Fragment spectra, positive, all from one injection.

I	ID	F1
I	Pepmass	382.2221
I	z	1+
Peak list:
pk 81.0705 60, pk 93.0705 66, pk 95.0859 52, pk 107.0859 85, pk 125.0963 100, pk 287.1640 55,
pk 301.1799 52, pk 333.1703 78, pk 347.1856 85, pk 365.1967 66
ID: Likely formula C20H28O6 ([M+NH4]+, ion C20H32NO6+). Estimated probability 0.98. tR 8.2 min.
Annotated peaks: m/z 81.0705 C6H9+; m/z 93.0705 C7H9+; m/z 95.0859 C7H11+; m/z 107.0859 C8H11+; m/z 125.0963 C8H13O+; m/z 287.1640 C18H23O3+ (C2H9NO3 lost); m/z 301.1799 C19H25O3+ (CH7NO3 lost); m/z 333.1703 C19H25O5+ (CH7NO lost); m/z 347.1856 C20H27O5+ (H2O + NH3 lost); m/z 365.1967 C20H29O6+ (NH3 lost)

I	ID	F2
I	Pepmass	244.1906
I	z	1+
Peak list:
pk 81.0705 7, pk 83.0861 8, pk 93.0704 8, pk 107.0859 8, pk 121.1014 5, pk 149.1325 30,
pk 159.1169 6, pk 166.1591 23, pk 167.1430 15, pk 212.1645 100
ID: Likely formula C13H25NO3 ([M+H]+, ion C13H26NO3+). Likely class: Fatty Acyls. Estimated probability 1.00. tR 8.2 min.
Annotated peaks: m/z 81.0705 C6H9+; m/z 83.0861 C6H11+; m/z 93.0704 C7H9+; m/z 107.0859 C8H11+; m/z 121.1014 C9H13+; m/z 149.1325 C11H17+ (C2H9NO3 lost); m/z 159.1169 C12H15+ (CH11NO3 lost); m/z 166.1591 C11H20N+ (C2H6O3 lost); m/z 167.1430 C11H19O+ (C2H7NO2 lost); m/z 212.1645 C12H22NO2+ (CH4O lost)

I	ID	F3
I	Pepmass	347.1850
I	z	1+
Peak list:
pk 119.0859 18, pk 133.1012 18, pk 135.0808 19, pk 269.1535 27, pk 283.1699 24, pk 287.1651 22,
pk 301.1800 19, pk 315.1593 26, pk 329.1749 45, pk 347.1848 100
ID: The ion is C20H27O5+. Estimated probability 1.00. tR 8.2 min.
Annotated peaks: m/z 119.0859 C9H11+; m/z 133.1012 C10H13+; m/z 135.0808 C9H11O+; m/z 269.1535 C18H21O2+ (C2H6O3 lost); m/z 283.1699 C19H23O2+ (CH2O2 + H2O lost); m/z 287.1651 C18H23O3+ (C2H4O2 lost); m/z 301.1800 C19H25O3+ (CH2O2 lost); m/z 315.1593 C19H23O4+ (CH4O lost); m/z 329.1749 C20H25O4+ (H2O lost); m/z 347.1848 C20H27O5+ (precursor)

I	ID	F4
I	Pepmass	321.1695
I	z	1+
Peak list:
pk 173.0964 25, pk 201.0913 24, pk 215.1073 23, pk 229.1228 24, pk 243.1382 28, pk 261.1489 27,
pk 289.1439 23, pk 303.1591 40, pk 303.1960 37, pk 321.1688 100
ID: The ion is C18H25O5+. Estimated probability 0.99. tR 8.3 min.
Annotated peaks: m/z 173.0964 C12H13O+; m/z 201.0913 C13H13O2+; m/z 215.1073 C14H15O2+; m/z 229.1228 C15H17O2+ (C3H8O3 lost); m/z 243.1382 C16H19O2+ (C2H6O3 lost); m/z 261.1489 C16H21O3+ (C2H4O2 lost); m/z 289.1439 C17H21O4+ (CH4O lost); m/z 303.1591 C18H23O4+ (H2O lost); m/z 321.1688 C18H25O5+ (precursor)

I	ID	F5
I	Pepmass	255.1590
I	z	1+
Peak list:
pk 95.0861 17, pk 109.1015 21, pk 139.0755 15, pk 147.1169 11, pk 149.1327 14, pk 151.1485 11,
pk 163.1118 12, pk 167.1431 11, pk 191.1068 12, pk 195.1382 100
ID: The ion is C14H23O4+. Estimated probability 0.99. tR 8.3 min.
Annotated peaks: m/z 95.0861 C7H11+; m/z 109.1015 C8H13+; m/z 139.0755 C8H11O2+; m/z 147.1169 C11H15+; m/z 149.1327 C11H17+; m/z 151.1485 C11H19+; m/z 163.1118 C11H15O+ (C3H8O3 lost); m/z 167.1431 C11H19O+ (C3H4O3 lost); m/z 191.1068 C12H15O2+ (C2H8O2 lost); m/z 195.1382 C12H19O2+ (C2H4O2 lost)

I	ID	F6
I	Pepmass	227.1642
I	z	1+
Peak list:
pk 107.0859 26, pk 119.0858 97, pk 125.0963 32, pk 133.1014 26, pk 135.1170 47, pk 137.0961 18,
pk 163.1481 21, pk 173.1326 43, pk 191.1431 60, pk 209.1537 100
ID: The ion is C13H23O3+. Estimated probability 1.00. tR 8.3 min.
Annotated peaks: m/z 107.0859 C8H11+; m/z 119.0858 C9H11+; m/z 125.0963 C8H13O+; m/z 133.1014 C10H13+ (C3H10O3 lost); m/z 135.1170 C10H15+ (C3H8O3 lost); m/z 137.0961 C9H13O+ (C4H10O2 lost); m/z 163.1481 C12H19+ (CH2O2 + H2O lost); m/z 173.1326 C13H17+ (3 H2O lost); m/z 191.1431 C13H19O+ (2 H2O lost); m/z 209.1537 C13H21O2+ (H2O lost)

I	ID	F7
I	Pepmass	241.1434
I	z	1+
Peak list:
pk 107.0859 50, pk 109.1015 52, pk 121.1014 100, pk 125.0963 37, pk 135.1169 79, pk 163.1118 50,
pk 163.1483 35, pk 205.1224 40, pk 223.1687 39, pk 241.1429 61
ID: Likely formula C13H20O4 ([M+H]+, ion C13H21O4+). Estimated probability 0.93. tR 8.3 min.
Annotated peaks: m/z 107.0859 C8H11+; m/z 109.1015 C8H13+; m/z 121.1014 C9H13+; m/z 125.0963 C8H13O+; m/z 135.1169 C10H15+; m/z 163.1118 C11H15O+ (C2H6O3 lost); m/z 163.1483 C12H19+ (CH2O4 lost); m/z 205.1224 C13H17O2+ (2 H2O lost); m/z 241.1429 C13H21O4+ (precursor)

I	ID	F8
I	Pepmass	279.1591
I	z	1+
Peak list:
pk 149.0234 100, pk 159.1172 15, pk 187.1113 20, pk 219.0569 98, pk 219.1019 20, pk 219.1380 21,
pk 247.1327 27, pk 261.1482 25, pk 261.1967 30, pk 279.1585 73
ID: Likely formula C16H22O4 ([M+H]+, ion C16H23O4+). Estimated probability 1.00. tR 8.3 min.
Annotated peaks: m/z 149.0234 C8H5O3+; m/z 159.1172 C12H15+; m/z 187.1113 C13H15O+ (C3H8O3 lost); m/z 219.1019 C13H15O3+ (C3H8O lost); m/z 219.1380 C14H19O2+ (C2H4O2 lost); m/z 247.1327 C15H19O3+ (CH4O lost); m/z 261.1482 C16H21O3+ (H2O lost); m/z 279.1585 C16H23O4+ (precursor)
Ranked candidates for C16H22O4 [M+H]+: 0.16 Dibutyl phthalate, CCCCOC(=O)c1ccccc1C(=O)OCCCC; 0.07 Stereumin C, C=C1C(OC)OC2C(C)=CCC3C(C)CC(=O)C1(O)C23; 0.06 Alpiniaterpene A, C=C1CCC(C(C)C(=O)O)C2C=C(C(=O)OC)CCC12; 0.03 Hyrtiosenolide B, C=C1C(C)(O)CC2CC1(C)CCC1=CC(=O)OC12OC; 0.68 other

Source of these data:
MS platform: Q Exactive
Study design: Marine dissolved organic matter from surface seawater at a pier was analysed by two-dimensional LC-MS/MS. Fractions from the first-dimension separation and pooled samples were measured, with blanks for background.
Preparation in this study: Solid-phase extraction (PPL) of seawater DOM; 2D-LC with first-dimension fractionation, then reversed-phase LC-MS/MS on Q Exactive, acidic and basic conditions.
Run type: pooled QC
Method: acidic mobile phase
Data set: 2D-DOM I
